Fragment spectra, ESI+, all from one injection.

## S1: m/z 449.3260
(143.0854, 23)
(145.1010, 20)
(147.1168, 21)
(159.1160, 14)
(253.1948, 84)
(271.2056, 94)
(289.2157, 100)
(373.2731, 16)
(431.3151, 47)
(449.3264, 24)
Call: The ion is C27H45O5+. Likely class: Steroids and steroid derivatives. Estimated probability 1.00. RT 286 s.
Fragment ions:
- 449.3264 precursor
- 431.3151 C27H43O4+ (loss of H2O)
- 373.2731 C24H37O3+ (loss of C3H8O2)
- 289.2157 C19H29O2+
- 271.2056 C19H27O+
- 159.1160 C12H15+
- 147.1168 C11H15+
- 145.1010 C11H13+
- 143.0854 C11H11+

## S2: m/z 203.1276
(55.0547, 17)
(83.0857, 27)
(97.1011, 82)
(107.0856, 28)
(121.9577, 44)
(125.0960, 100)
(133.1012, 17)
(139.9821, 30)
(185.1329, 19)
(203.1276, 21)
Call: C10H19O4+; most likely C10H18O4 as [M+H]+. No structure assigned. Estimated probability 0.98. RT 312 s.
Fragment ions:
- 203.1276 precursor
- 125.0960 C8H13O+ (loss of C2H6O3)
- 107.0856 C8H11+ (loss of C2H8O4)
- 97.1011 C7H13+
- 83.0857 C6H11+
- 55.0547 C4H7+
Possible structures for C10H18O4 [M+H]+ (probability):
- COC(=O)CCCCCCCC(=O)O: 0.46
- Sebacic acid, O=C(O)CCCCCCCCC(=O)O: 0.21
- other: 0.33

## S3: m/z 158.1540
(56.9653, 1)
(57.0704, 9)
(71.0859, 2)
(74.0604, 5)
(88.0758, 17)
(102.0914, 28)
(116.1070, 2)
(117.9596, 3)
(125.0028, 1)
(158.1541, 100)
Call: C9H20NO+; most likely C9H19NO as [M+H]+. No structure assigned. Estimated probability 0.97. RT 274 s.
Fragment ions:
- 158.1541 precursor
- 116.1070 C6H14NO+ (loss of C3H6)
- 102.0914 C5H12NO+ (loss of C4H8)
- 88.0758 C4H10NO+ (loss of C5H10)
- 74.0604 C3H8NO+ (loss of C6H12)
- 71.0859 C5H11+ (loss of C4H9NO)
- 57.0704 C4H9+

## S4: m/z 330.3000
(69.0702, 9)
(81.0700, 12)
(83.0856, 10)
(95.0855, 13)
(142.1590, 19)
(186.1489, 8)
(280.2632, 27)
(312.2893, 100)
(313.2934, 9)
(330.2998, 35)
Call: C19H40NO3+; most likely C19H39NO3 as [M+H]+. No structure assigned. Estimated probability 0.89. RT 313 s.
Fragment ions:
- 330.2998 precursor
- 312.2893 C19H38NO2+ (loss of H2O)
- 280.2632 C18H34NO+ (loss of CH6O2)
- 186.1489 C10H20NO2+
- 142.1590 C9H20N+
- 95.0855 C7H11+
- 83.0856 C6H11+
- 81.0700 C6H9+
- 69.0702 C5H9+
Possible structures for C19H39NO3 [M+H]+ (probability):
- CCCCCCCCC(N)C(O)CCCCCCCC(=O)OC (in silico): 0.06
- methyl 9-amino-10-hydroxyoctadecanoate, CCCCCCCCC(O)C(N)CCCCCCCC(=O)OC: 0.06
- other: 0.88

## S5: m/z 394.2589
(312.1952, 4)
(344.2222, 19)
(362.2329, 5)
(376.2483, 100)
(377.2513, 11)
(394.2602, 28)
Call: C22H36NO5+; most likely C22H35NO5 as [M+H]+. No structure assigned. Likely class: Prenol lipids. Estimated probability 0.99. RT 268 s.
Fragment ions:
- 394.2602 precursor
- 376.2483 C22H34NO4+ (loss of H2O)
- 362.2329 C21H32NO4+ (loss of CH4O)
- 344.2222 C21H30NO3+ (loss of CH6O2)
- 312.1952 C20H26NO2+ (loss of C2H10O3)

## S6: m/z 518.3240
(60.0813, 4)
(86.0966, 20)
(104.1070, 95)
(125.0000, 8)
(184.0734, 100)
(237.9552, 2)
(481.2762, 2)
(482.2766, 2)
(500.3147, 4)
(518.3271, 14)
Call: Level 3: LPC 18:3 | C26H48NO7P | [M+H]+. Double-bond position and branching are not determined. RT 300 s.
Fragment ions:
- 518.3271 precursor
- 500.3147 C26H47NO6P+ (loss of H2O)
- 184.0734 C5H15NO4P+
- 125.0000 C2H6O4P+
- 104.1070 C5H14NO+
- 86.0966 C5H12N+

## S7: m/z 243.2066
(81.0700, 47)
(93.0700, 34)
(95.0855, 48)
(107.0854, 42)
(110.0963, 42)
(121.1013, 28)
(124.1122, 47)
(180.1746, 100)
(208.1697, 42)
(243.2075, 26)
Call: C13H27N2O2+; most likely C13H23NO2 as [M+NH4]+. No structure assigned. Estimated probability 0.73. RT 271 s.
Fragment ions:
- 243.2075 precursor
- 208.1697 C13H22NO+ (loss of H2O + NH3)
- 180.1746 C12H22N+ (loss of CH5NO2)
- 124.1122 C8H14N+
- 121.1013 C9H13+
- 110.0963 C7H12N+
- 107.0854 C8H11+
- 95.0855 C7H11+
- 93.0700 C7H9+
- 81.0700 C6H9+
Possible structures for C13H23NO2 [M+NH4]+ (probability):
- 12-cyanododecanoic acid, N#CCCCCCCCCCCCC(=O)O: 0.32
- other: 0.68

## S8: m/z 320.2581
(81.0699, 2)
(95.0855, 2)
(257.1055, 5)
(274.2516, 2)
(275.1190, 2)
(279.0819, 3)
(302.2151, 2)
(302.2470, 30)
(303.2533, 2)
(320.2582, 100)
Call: The ion is C20H34NO2+. Estimated probability 1.00. RT 290 s.
Fragment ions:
- 320.2582 precursor
- 302.2470 C20H32NO+ (loss of H2O)
- 95.0855 C7H11+
- 81.0699 C6H9+

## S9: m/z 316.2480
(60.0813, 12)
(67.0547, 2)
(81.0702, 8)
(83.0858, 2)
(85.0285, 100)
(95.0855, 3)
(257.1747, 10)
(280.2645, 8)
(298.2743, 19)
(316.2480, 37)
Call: [M+H]+ of CAR 10:0, C17H33NO4 (rule-based lipid annotation). RT 282 s.
Fragment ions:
- 316.2480 precursor
- 257.1747 C14H25O4+ (loss of C3H9N)
- 85.0285 C4H5O2+
- 81.0702 C6H9+
- 60.0813 C3H10N+

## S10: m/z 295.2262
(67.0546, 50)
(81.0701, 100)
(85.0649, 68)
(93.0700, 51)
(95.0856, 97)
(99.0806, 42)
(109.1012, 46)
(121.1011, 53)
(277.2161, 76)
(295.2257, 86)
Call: The ion is C18H31O3+. Estimated probability 1.00. RT 295 s.
Fragment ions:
- 295.2257 precursor
- 277.2161 C18H29O2+ (loss of H2O)
- 121.1011 C9H13+
- 109.1012 C8H13+
- 99.0806 C6H11O+
- 95.0856 C7H11+
- 93.0700 C7H9+
- 85.0649 C5H9O+
- 81.0701 C6H9+
- 67.0546 C5H7+

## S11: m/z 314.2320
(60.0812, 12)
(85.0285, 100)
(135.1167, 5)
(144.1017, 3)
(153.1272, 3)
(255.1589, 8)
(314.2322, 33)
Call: C17H32NO4, seen as [M]+: CAR 10:1. Belongs to acylcarnitine. RT 262 s.
Fragment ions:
- 314.2322 precursor
- 255.1589 C14H23O4+ (loss of C3H9N)
- 153.1272 C10H17O+
- 135.1167 C10H15+
- 85.0285 C4H5O2+
- 60.0812 C3H10N+

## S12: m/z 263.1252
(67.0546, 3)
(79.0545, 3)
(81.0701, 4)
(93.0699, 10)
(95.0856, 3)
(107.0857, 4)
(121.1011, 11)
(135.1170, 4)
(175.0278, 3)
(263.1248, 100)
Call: The ion is C13H20NaO4+. This ion alone may not settle the call. Estimated probability 0.94. RT 290 s.
Fragment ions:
- 263.1248 precursor
- 135.1170 C10H15+
- 121.1011 C9H13+
- 107.0857 C8H11+
- 95.0856 C7H11+
- 93.0699 C7H9+
- 81.0701 C6H9+
- 79.0545 C6H7+
- 67.0546 C5H7+

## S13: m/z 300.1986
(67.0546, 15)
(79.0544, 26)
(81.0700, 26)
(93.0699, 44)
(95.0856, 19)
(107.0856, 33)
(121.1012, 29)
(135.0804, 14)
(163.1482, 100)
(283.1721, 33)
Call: The ion is C16H30NO2S+. Estimated probability 0.93. RT 293 s.
Fragment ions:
- 283.1721 C16H27O2S+ (loss of NH3)
- 163.1482 C12H19+
- 135.0804 C9H11O+
- 121.1012 C9H13+
- 107.0856 C8H11+
- 95.0856 C7H11+
- 93.0699 C7H9+
- 81.0700 C6H9+
- 79.0544 C6H7+
- 67.0546 C5H7+

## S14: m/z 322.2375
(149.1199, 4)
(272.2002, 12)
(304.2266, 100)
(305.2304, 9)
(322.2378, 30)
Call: C19H32NO3+; most likely C19H31NO3 as [M+H]+. No structure assigned. Estimated probability 0.99. RT 262 s.
Fragment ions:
- 322.2378 precursor
- 304.2266 C19H30NO2+ (loss of H2O)
- 272.2002 C18H26NO+ (loss of CH6O2)

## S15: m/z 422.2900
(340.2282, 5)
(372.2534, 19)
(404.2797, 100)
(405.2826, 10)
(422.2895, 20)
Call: C24H40NO5+; most likely C24H39NO5 as [M+H]+. No structure assigned. Likely class: Prenol lipids. Estimated probability 0.99. RT 302 s.
Fragment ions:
- 422.2895 precursor
- 404.2797 C24H38NO4+ (loss of H2O)
- 372.2534 C23H34NO3+ (loss of CH6O2)
- 340.2282 C22H30NO2+ (loss of C2H10O3)

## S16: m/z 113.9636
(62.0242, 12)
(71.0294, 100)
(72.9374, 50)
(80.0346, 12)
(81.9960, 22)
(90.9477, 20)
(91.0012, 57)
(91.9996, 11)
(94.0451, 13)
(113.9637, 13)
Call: No confident match or formula. RT 292 s.

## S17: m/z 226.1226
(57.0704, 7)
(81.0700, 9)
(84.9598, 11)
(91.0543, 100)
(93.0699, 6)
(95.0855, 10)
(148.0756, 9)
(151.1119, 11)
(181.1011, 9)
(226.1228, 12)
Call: The ion is C15H16NO+. Estimated probability 1.00. RT 304 s.
Fragment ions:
- 226.1228 precursor
- 181.1011 C14H13+ (loss of CH3NO)
- 148.0756 C9H10NO+ (loss of C6H6)
- 95.0855 C7H11+
- 93.0699 C7H9+
- 91.0543 C7H7+
- 81.0700 C6H9+
- 57.0704 C4H9+

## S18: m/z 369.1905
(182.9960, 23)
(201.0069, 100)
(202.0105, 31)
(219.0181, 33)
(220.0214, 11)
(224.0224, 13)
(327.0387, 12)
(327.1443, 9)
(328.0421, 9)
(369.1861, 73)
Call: Not annotated. RT 265 s.

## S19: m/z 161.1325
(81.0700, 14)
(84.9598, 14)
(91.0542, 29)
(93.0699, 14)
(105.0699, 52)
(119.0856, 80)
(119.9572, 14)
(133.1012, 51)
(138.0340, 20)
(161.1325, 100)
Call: The ion is C12H17+. Estimated probability 1.00. RT 283 s.
Fragment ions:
- 161.1325 precursor
- 133.1012 C10H13+ (loss of C2H4)
- 119.0856 C9H11+ (loss of C3H6)
- 105.0699 C8H9+ (loss of C4H8)
- 93.0699 C7H9+ (loss of C5H8)
- 91.0542 C7H7+ (loss of C5H10)
- 81.0700 C6H9+ (loss of C6H8)
Possible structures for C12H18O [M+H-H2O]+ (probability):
- CC1(C)C2CC=C(C3(O)CC3)C1C2: 0.06
- 2-ethenyl-6-ethylidenebicyclo[2.2.2]octan-2-ol, C=CC1(O)CC2CCC1C(=CC)C2: 0.06
- other: 0.88

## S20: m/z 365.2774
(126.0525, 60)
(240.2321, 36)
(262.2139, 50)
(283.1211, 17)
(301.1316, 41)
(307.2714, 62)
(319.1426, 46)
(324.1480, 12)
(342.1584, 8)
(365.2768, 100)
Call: [M+Na]+ of C19H38N2O3: Lauramidopropyl betaine, CCCCCCCCCCCC(=O)NCCC[N+](C)(C)CC(=O)[O-], or an isomer much like it. Estimated probability 0.97. RT 294 s.
Fragment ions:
- 365.2768 precursor
- 307.2714 C17H36N2NaO+ (loss of C2H2O2)
- 262.2139 C15H29NNaO+
- 240.2321 C15H30NO+
- 126.0525 C4H9NNaO2+
Possible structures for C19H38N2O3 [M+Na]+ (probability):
- Lauramidopropyl betaine, CCCCCCCCCCCC(=O)NCCC[N+](C)(C)CC(=O)[O-]: 0.97
- other: 0.03

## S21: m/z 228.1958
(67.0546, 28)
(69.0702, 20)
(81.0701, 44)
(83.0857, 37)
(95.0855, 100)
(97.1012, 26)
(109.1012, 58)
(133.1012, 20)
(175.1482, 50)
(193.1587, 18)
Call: The ion is C13H26NO2+. Likely class: Fatty Acyls. Estimated probability 1.00. RT 276 s.
Fragment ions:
- 193.1587 C13H21O+ (loss of H2O + NH3)
- 175.1482 C13H19+ (loss of 2 H2O + NH3)
- 133.1012 C10H13+ (loss of C3H13NO2)
- 109.1012 C8H13+
- 97.1012 C7H13+
- 95.0855 C7H11+
- 83.0857 C6H11+
- 81.0701 C6H9+
- 69.0702 C5H9+
- 67.0546 C5H7+

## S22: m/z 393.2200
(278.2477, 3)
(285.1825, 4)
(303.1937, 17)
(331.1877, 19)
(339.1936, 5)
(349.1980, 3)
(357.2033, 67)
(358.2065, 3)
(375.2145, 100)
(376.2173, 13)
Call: No confident match or formula. RT 256 s.

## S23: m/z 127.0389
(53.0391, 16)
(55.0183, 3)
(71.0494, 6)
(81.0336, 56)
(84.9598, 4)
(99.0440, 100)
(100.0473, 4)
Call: The ion is C6H7O3+. Estimated probability 1.00. RT 265 s.
Fragment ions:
- 99.0440 C5H7O2+ (loss of CO)
- 81.0336 C5H5O+ (loss of CH2O2)
- 71.0494 C4H7O+ (loss of C2O2)
- 53.0391 C4H5+ (loss of C2H2O3)

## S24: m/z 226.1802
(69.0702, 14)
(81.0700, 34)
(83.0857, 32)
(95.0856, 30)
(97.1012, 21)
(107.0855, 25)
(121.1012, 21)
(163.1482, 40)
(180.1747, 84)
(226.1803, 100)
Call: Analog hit: FA 13:1;O2 | [M+H-H2O]+ | delta -0.9840 | +HN -O. Ion formula C13H24NO2+. Reads as O replaced by NH (such as acid to amide). The scaffold is a hypothesis. RT 259 s.
Fragment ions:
- 226.1803 precursor
- 180.1747 C12H22N+ (loss of CH2O2)
- 163.1482 C12H19+ (loss of CH5NO2)
- 121.1012 C9H13+
- 107.0855 C8H11+
- 97.1012 C7H13+
- 95.0856 C7H11+
- 83.0857 C6H11+
- 81.0700 C6H9+
- 69.0702 C5H9+

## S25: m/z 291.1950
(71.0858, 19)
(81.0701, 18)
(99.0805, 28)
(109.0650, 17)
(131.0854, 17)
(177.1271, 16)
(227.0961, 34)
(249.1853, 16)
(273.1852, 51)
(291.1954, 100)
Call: The ion is C18H27O3+. Estimated probability 0.99. RT 257 s.
Fragment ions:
- 291.1954 precursor
- 273.1852 C18H25O2+ (loss of H2O)
- 249.1853 C16H25O2+ (loss of C2H2O)
- 177.1271 C12H17O+
- 131.0854 C10H11+
- 109.0650 C7H9O+
- 99.0805 C6H11O+
- 81.0701 C6H9+
- 71.0858 C5H11+

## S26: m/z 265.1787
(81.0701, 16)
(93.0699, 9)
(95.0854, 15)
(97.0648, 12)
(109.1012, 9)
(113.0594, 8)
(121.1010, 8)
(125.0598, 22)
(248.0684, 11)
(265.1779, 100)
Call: No confident match or formula. RT 290 s.

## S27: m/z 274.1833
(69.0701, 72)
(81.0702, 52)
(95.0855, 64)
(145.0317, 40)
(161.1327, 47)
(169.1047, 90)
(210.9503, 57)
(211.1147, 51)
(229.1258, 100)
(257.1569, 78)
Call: The ion is C14H28NO2S+. Estimated probability 0.93. RT 269 s.
Fragment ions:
- 257.1569 C14H25O2S+ (loss of NH3)
- 229.1258 C12H21O2S+ (loss of C2H7N)
- 211.1147 C12H19OS+ (loss of C2H9NO)
- 169.1047 C10H17S+
- 161.1327 C12H17+
- 145.0317 C6H9O2S+
- 95.0855 C7H11+
- 81.0702 C6H9+
- 69.0701 C5H9+

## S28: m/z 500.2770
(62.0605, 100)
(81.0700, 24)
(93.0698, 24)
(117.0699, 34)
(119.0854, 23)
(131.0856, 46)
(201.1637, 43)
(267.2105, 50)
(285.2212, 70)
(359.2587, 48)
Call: Level 3: LPE 20:5 | C25H42NO7P | [M+H]+. RT 311 s.
Fragment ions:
- 359.2587 C23H35O3+
- 285.2212 C20H29O+
- 267.2105 C20H27+
- 201.1637 C15H21+
- 131.0856 C10H11+
- 119.0854 C9H11+
- 117.0699 C9H9+
- 93.0698 C7H9+
- 81.0700 C6H9+
- 62.0605 C2H8NO+

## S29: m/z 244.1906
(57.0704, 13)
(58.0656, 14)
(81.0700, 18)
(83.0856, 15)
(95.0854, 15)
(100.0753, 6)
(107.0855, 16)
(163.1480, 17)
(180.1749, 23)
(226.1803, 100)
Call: C13H26NO3+; most likely C13H25NO3 as [M+H]+. No structure assigned. Likely class: Fatty Acyls. Estimated probability 0.96. RT 259 s.
Fragment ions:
- 226.1803 C13H24NO2+ (loss of H2O)
- 180.1749 C12H22N+ (loss of CH2O2 + H2O)
- 163.1480 C12H19+ (loss of CH7NO3)
- 107.0855 C8H11+
- 100.0753 C5H10NO+
- 95.0854 C7H11+
- 83.0856 C6H11+
- 81.0700 C6H9+
- 58.0656 C3H8N+
- 57.0704 C4H9+
Possible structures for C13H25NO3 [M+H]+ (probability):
- 13-amino-13-oxotridecanoic acid, NC(=O)CCCCCCCCCCCC(=O)O (in silico): 0.21
- other: 0.79

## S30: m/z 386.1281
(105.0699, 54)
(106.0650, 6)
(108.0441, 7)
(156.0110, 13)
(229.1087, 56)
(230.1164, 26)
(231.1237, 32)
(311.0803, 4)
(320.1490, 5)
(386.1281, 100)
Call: C18H20N5O3S+; most likely C18H19N5O3S as [M+H]+. No structure assigned. Estimated probability 0.95. RT 310 s.
Fragment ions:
- 386.1281 precursor
- 231.1237 C12H15N4O+
- 230.1164 C12H14N4O+•
- 229.1087 C12H13N4O+
- 156.0110 C6H6NO2S+
- 108.0441 C6H6NO+
- 106.0650 C7H8N+
- 105.0699 C8H9+

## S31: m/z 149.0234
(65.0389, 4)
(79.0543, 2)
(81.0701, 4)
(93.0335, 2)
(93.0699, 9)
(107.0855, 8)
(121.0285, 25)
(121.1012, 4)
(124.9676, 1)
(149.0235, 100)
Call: The ion is C8H5O3+. Estimated probability 1.00. RT 273 s.
Fragment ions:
- 149.0235 precursor
- 121.0285 C7H5O2+ (loss of CO)
- 93.0335 C6H5O+ (loss of C2O2)
- 65.0389 C5H5+ (loss of C3O3)

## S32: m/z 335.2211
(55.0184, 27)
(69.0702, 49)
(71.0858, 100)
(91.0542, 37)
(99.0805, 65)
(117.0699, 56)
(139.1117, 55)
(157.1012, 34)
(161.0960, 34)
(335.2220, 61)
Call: The ion is C20H31O4+. Estimated probability 1.00. RT 254 s.
Fragment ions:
- 335.2220 precursor
- 161.0960 C11H13O+
- 157.1012 C12H13+
- 139.1117 C9H15O+
- 117.0699 C9H9+
- 99.0805 C6H11O+
- 91.0542 C7H7+
- 71.0858 C5H11+
- 69.0702 C5H9+
- 55.0184 C3H3O+
Possible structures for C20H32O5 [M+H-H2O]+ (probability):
- 15-keto-PGF2alpha (LMFA03010026), CCCCCC(=O)C=CC1C(O)CC(O)C1CC=CCCCC(=O)O: 0.21
- other: 0.79

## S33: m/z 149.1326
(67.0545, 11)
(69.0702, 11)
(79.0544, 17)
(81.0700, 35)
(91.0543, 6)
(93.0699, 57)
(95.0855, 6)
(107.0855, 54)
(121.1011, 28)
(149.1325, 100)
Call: The ion is C11H17+. Estimated probability 1.00. RT 254 s.
Fragment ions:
- 149.1325 precursor
- 121.1011 C9H13+ (loss of C2H4)
- 107.0855 C8H11+ (loss of C3H6)
- 95.0855 C7H11+ (loss of C4H6)
- 93.0699 C7H9+ (loss of C4H8)
- 91.0543 C7H7+ (loss of C4H10)
- 81.0700 C6H9+ (loss of C5H8)
- 79.0544 C6H7+ (loss of C5H10)
- 69.0702 C5H9+ (loss of C6H8)
- 67.0545 C5H7+ (loss of C6H10)

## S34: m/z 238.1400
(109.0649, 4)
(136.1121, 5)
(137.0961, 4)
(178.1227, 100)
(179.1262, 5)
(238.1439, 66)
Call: No annotation. RT 277 s.

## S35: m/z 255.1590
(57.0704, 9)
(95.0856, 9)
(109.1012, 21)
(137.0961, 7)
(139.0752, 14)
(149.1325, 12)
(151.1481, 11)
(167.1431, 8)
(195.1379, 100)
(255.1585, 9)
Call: The ion is C14H23O4+. Estimated probability 0.99. RT 288 s.
Fragment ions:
- 255.1585 precursor
- 195.1379 C12H19O2+ (loss of C2H4O2)
- 167.1431 C11H19O+ (loss of C3H4O3)
- 151.1481 C11H19+
- 149.1325 C11H17+
- 139.0752 C8H11O2+
- 137.0961 C9H13O+
- 109.1012 C8H13+
- 95.0856 C7H11+
- 57.0704 C4H9+

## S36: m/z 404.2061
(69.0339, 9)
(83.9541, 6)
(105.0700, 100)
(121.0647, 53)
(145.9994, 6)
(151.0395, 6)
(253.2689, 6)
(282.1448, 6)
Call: C22H30NO6+; most likely C22H26O6 as [M+NH4]+. No structure assigned. Estimated probability 0.94. RT 306 s.
Fragment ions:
- 151.0395 C8H7O3+
- 121.0647 C8H9O+
- 105.0700 C8H9+
- 69.0339 C4H5O+
Possible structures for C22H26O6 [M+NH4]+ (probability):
- Cc1ccc(C2OC3COC(c4ccc(C)cc4)OC3C(C(O)CO)O2)cc1: 0.47
- Cc1ccc(C2OCC(C(O)C(O)C3COC(c4ccc(C)cc4)O3)O2)cc1: 0.09
- Cc1ccccc1C1OC2COC(c3ccccc3C)OC2C(C(O)CO)O1: 0.04
- Cc1ccc(C2OCC(C3OC(c4ccc(C)cc4)OC3C(O)CO)O2)cc1: 0.03
- other: 0.37

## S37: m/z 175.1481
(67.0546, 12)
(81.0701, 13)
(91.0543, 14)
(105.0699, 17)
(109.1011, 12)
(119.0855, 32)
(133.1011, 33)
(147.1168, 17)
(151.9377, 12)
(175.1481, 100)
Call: The ion is C13H19+. Possibly formed in the source. Estimated probability 1.00. RT 278 s.
Fragment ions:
- 175.1481 precursor
- 147.1168 C11H15+ (loss of C2H4)
- 133.1011 C10H13+ (loss of C3H6)
- 119.0855 C9H11+ (loss of C4H8)
- 109.1011 C8H13+ (loss of C5H6)
- 105.0699 C8H9+ (loss of C5H10)
- 91.0543 C7H7+ (loss of C6H12)
- 81.0701 C6H9+ (loss of C7H10)
- 67.0546 C5H7+

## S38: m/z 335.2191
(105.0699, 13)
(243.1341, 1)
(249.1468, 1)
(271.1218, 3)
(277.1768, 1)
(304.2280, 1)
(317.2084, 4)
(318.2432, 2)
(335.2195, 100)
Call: C18H32NaO4+; most likely C18H32O4 as [M+Na]+. No structure assigned. Estimated probability 0.93. RT 286 s.
Fragment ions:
- 335.2195 precursor
- 317.2084 C18H30NaO3+ (loss of H2O)
- 277.1768 C15H26NaO3+ (loss of C3H6O)
- 249.1468 C13H22NaO3+ (loss of C5H10O)
- 105.0699 C8H9+

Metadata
Organism or sample type: Mus musculus
MS platform: Q Exactive
Treatment: sleep deprivation
Strain: C57BL/6N
Extract: methanol-water (4:1)
Material: serum
Method: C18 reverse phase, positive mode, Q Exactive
Project: ONR Primary - plasma
Keywords: sleep, GNPS, plasma, metabolomics
